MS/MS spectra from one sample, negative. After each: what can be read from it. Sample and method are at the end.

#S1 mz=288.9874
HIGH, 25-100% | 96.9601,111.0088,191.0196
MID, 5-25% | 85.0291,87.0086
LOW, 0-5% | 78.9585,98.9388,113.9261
The ion is C6H9O11S-. Estimated probability 0.98. Retention 666 s. Collision energy 40.
Annotated peaks: 85.0291 C4H5O2- | 87.0086 C3H3O3- | 96.9601 HO4S- loss of C6H8O7 | 111.0088 C5H3O3- loss of CH6O8S | 191.0196 C6H7O7- loss of H2O4S

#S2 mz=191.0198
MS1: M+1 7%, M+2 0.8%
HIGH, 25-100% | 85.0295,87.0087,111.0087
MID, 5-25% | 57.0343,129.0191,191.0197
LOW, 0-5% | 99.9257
C6H8O7, seen as [M-H]-. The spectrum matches Citric acid, O=C(O)CC(O)(CC(=O)O)C(=O)O (MSI level 2). (Carboxylic acids and derivatives). Retention 655 s. Collision energy 40.
Annotated peaks: 57.0343 C3H5O- loss of C3H2O6 | 85.0295 C4H5O2- loss of C2H2O5 | 87.0087 C3H3O3- loss of C3H4O4 | 111.0087 C5H3O3- loss of CH4O4 | 129.0191 C5H5O4- loss of CH2O3 | 191.0197 C6H7O7- precursor

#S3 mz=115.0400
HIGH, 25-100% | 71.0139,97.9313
Ion C5H7O3-, likely [M-H]- of C5H8O3; structure open. Estimated probability 0.97. Retention 611 s. Collision energy 40.
Candidates for C5H8O3 [M-H]-, with the chance of each: 27% Hydroxyethyl acrylate, C=CC(=O)OCCO | 10% 3-hydroxycyclobutane-1-carboxylic acid, O=C(O)C1CC(O)C1 | 8% 3-ethenoxypropanoic acid, C=COCCC(=O)O | 6% allyl lactate, C=COC(=O)C(C)O | 5% 4-methyloxetane-2-carboxylic acid, CC1CC(C(=O)O)O1 | 44% none of these
Annotated peaks: 71.0139 C3H3O2- loss of C2H4O

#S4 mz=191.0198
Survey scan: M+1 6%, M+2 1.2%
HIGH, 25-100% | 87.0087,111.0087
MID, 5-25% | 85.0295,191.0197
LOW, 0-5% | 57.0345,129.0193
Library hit: Citric acid; C6H8O7; [M-H]-; O=C(O)CC(O)(CC(=O)O)C(=O)O. Retention 676 s. Collision energy 40.
Annotated peaks: 57.0345 C3H5O- loss of C3H2O6 | 85.0295 C4H5O2- loss of C2H2O5 | 87.0087 C3H3O3- loss of C3H4O4 | 111.0087 C5H3O3- loss of CH4O4 | 129.0193 C5H5O4- loss of CH2O3 | 191.0197 C6H7O7- precursor

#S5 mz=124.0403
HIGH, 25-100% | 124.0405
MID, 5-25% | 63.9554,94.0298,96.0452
The ion is C6H6NO2-. Estimated probability 0.93. Retention 654 s. Collision energy 40.
Annotated peaks: 94.0298 C5H4NO- loss of CH2O | 96.0452 C5H6NO- loss of CO | 124.0405 C6H6NO2- precursor

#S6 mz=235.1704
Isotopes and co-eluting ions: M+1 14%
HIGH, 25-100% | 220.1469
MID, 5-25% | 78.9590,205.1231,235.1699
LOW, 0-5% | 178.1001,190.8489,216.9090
Ion C15H23O2-, likely [M-H]- of C15H24O2; structure open. Class: Phenols. Estimated probability 0.98. Retention 620 s. Collision energy 40.
Candidates for C15H24O2 [M-H]-, with the chance of each: 30% 2,6-di-tert-butyl-4-methoxyphenol, COc1cc(C(C)(C)C)c(O)c(C(C)(C)C)c1 | 16% 2,5-Di-tert-butyl-4-methoxyphenol, COc1cc(C(C)(C)C)c(O)cc1C(C)(C)C | 54% none of these
Annotated peaks: 205.1231 C13H17O2- loss of C2H6 | 220.1469 C14H20O2-• | 235.1699 C15H23O2- precursor

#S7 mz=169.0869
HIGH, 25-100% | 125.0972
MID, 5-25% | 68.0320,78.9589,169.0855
Ion C9H13O3-, likely [M-H]- of C9H14O3; structure open. Estimated probability 0.92. Retention 696 s. Collision energy 40.
Annotated peaks: 125.0972 C8H13O- loss of CO2 | 169.0855 C9H13O3- precursor

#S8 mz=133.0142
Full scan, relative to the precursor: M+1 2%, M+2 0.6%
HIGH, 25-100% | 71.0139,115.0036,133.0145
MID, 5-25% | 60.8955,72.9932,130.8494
The ion is C4H5O5-. Estimated probability 1.00. Retention 629 s. Collision energy 40.
Annotated peaks: 71.0139 C3H3O2- loss of CH2O3 | 72.9932 C2HO3- loss of C2H4O2 | 115.0036 C4H3O4- loss of H2O | 133.0145 C4H5O5- precursor

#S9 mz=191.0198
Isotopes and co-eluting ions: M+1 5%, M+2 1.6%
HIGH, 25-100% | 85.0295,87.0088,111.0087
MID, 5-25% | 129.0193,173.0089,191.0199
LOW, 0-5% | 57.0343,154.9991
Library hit: Citric acid; C6H8O7; [M-H]-; O=C(O)CC(O)(CC(=O)O)C(=O)O. Class: Carboxylic acids and derivatives. Retention 696 s. Collision energy 40.
Annotated peaks: 57.0343 C3H5O- loss of C3H2O6 | 85.0295 C4H5O2- loss of C2H2O5 | 87.0088 C3H3O3- loss of C3H4O4 | 111.0087 C5H3O3- loss of CH4O4 | 129.0193 C5H5O4- loss of CH2O3 | 173.0089 C6H5O6- loss of H2O | 191.0199 C6H7O7- precursor

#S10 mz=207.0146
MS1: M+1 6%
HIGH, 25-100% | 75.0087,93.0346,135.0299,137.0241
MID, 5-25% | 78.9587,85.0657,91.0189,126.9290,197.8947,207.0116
Ion C6H7O8-, likely [M-H]- of C6H8O8; structure open. Estimated probability 0.98. Retention 629 s. Collision energy 40.
Candidates for C6H8O8 [M-H]-, with the chance of each: 26% 3,4-dihydroxy-2-oxalooxybutanoic acid, O=C(O)C(=O)OC(C(=O)O)C(O)CO | 74% none of these
Annotated peaks: 75.0087 C2H3O3- loss of C4H4O5 | 135.0299 C4H7O5- loss of C2O3

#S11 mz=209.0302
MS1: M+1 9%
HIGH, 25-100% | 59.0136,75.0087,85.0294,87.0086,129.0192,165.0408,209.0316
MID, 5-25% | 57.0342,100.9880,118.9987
Ion C6H9O8-, likely [M-H]- of C6H10O8; structure open. Estimated probability 0.97. Retention 651 s. Collision energy 40.
Candidates for C6H10O8 [M-H]-, with the chance of each: 12% 2-hydroxy-2-(1,2,3-trihydroxypropyl)propanedioic acid, O=C(O)C(O)(C(=O)O)C(O)C(O)CO | 3% Mucic acid, O=C(O)C(O)C(O)C(O)C(O)C(=O)O | 85% none of these
Annotated peaks: 57.0342 C3H5O- loss of C3H4O7 | 59.0136 C2H3O2- loss of C4H6O6 | 75.0087 C2H3O3- loss of C4H6O5 | 85.0294 C4H5O2- loss of C2H4O6 | 87.0086 C3H3O3- loss of C3H6O5 | 100.9880 C3HO4- loss of C3H8O4 | 118.9987 C3H3O5- loss of C3H6O3 | 129.0192 C5H5O4- loss of CH4O4 | 165.0408 C5H9O6- loss of CO2 | 209.0316 C6H9O8- precursor

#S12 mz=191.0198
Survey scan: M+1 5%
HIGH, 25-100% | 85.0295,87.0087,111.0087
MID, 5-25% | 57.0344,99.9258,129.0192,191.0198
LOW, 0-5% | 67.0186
[M-H]-, C6H8O7, O=C(O)CC(O)(CC(=O)O)C(=O)O, Citric acid [level 2]. (Organic acids and derivatives > Carboxylic acids and derivatives). Retention 645 s. Collision energy 40.
Annotated peaks: 57.0344 C3H5O- loss of C3H2O6 | 67.0186 C4H3O- loss of C2H4O6 | 85.0295 C4H5O2- loss of C2H2O5 | 87.0087 C3H3O3- loss of C3H4O4 | 111.0087 C5H3O3- loss of CH4O4 | 129.0192 C5H5O4- loss of CH2O3 | 191.0198 C6H7O7- precursor

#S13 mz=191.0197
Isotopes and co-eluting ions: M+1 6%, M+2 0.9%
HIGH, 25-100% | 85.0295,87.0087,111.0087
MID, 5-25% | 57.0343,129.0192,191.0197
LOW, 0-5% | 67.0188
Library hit: Citric acid; C6H8O7; [M-H]-; O=C(O)CC(O)(CC(=O)O)C(=O)O. Retention 686 s. Collision energy 40.
Annotated peaks: 57.0343 C3H5O- loss of C3H2O6 | 85.0295 C4H5O2- loss of C2H2O5 | 87.0087 C3H3O3- loss of C3H4O4 | 111.0087 C5H3O3- loss of CH4O4 | 129.0192 C5H5O4- loss of CH2O3 | 191.0197 C6H7O7- precursor

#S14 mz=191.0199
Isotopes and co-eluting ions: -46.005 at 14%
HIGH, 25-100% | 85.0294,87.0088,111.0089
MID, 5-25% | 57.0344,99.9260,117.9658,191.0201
The ion is C6H7O7-. Class: Carboxylic acids and derivatives. Estimated probability 1.00. Retention 623 s. Collision energy 40.
Annotated peaks: 57.0344 C3H5O- loss of C3H2O6 | 85.0294 C4H5O2- loss of C2H2O5 | 87.0088 C3H3O3- loss of C3H4O4 | 111.0089 C5H3O3- loss of CH4O4 | 191.0201 C6H7O7- precursor

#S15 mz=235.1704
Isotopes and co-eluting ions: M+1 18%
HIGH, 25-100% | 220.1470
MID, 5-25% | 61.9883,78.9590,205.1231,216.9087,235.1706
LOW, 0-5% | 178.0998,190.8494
Ion C15H23O2-, likely [M-H]- of C15H24O2; structure open. Class: Phenols. Estimated probability 0.97. Retention 630 s. Collision energy 40.
Candidates for C15H24O2 [M-H]-, with the chance of each: 30% 2,6-di-tert-butyl-4-methoxyphenol, COc1cc(C(C)(C)C)c(O)c(C(C)(C)C)c1 | 16% 2,5-Di-tert-butyl-4-methoxyphenol, COc1cc(C(C)(C)C)c(O)cc1C(C)(C)C | 54% none of these
Annotated peaks: 205.1231 C13H17O2- loss of C2H6 | 220.1470 C14H20O2-• | 235.1706 C15H23O2- precursor

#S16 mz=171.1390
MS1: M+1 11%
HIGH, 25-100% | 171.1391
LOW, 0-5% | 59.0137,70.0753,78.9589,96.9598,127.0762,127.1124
Ion C10H19O2-, likely [M-H]- of C10H20O2; structure open. Estimated probability 0.99. Retention 682 s. Collision energy 40.
Annotated peaks: 59.0137 C2H3O2- loss of C8H16 | 127.0762 C7H11O2- loss of C3H8 | 127.1124 C8H15O- loss of C2H4O | 171.1391 C10H19O2- precursor

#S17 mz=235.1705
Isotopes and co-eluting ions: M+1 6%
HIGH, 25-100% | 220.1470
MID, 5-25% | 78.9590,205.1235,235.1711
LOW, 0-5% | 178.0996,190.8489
Ion C15H23O2-, likely [M-H]- of C15H24O2; structure open. Class: Phenols. Estimated probability 0.99. Retention 609 s. Collision energy 40.
Candidates for C15H24O2 [M-H]-, with the chance of each: 31% 2,6-di-tert-butyl-4-methoxyphenol, COc1cc(C(C)(C)C)c(O)c(C(C)(C)C)c1 | 16% 2,5-Di-tert-butyl-4-methoxyphenol, COc1cc(C(C)(C)C)c(O)cc1C(C)(C)C | 53% none of these
Annotated peaks: 205.1235 C13H17O2- loss of C2H6 | 220.1470 C14H20O2-• | 235.1711 C15H23O2- precursor

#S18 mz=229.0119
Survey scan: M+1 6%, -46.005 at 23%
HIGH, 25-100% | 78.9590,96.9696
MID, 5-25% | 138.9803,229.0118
The ion is C5H10O8P-. Estimated probability 1.00. Retention 609 s. Collision energy 40.
Annotated peaks: 78.9590 O3P- loss of C5H10O5 | 96.9696 H2O4P- loss of C5H8O4 | 138.9803 C2H4O5P- loss of C3H6O3 | 229.0118 C5H10O8P- precursor

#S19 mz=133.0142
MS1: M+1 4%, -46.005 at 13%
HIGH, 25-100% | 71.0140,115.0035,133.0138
The ion is C4H5O5-. Estimated probability 1.00. Retention 640 s. Collision energy 40.
Annotated peaks: 71.0140 C3H3O2- loss of CH2O3 | 115.0035 C4H3O4- loss of H2O | 133.0138 C4H5O5- precursor

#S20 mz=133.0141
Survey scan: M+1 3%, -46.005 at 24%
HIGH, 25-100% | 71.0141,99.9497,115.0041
The ion is C4H5O5-. Estimated probability 0.95. Retention 651 s. Collision energy 40.
Annotated peaks: 71.0141 C3H3O2- loss of CH2O3 | 115.0041 C4H3O4- loss of H2O

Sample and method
Instrument: Thermo Q Exactive HF-X Orbitrap
This injection: run type: pooled QC; method: negative ion data-dependent MS/MS; material: Blood (serum); chromatography: HILIC; SeQuant ZIC- pHILIC (150 x 2.1mm,5um)
Title: Aromatic Microbial Metabolite Hippuric Acid Potentiates Pro-Inflammatory Responses in Macrophages through TLR-MyD88 Signaling and Lipid Remodeling - Non-targeted metabolomics of C57BL/6 mice infected with Escherichia coli
Accession: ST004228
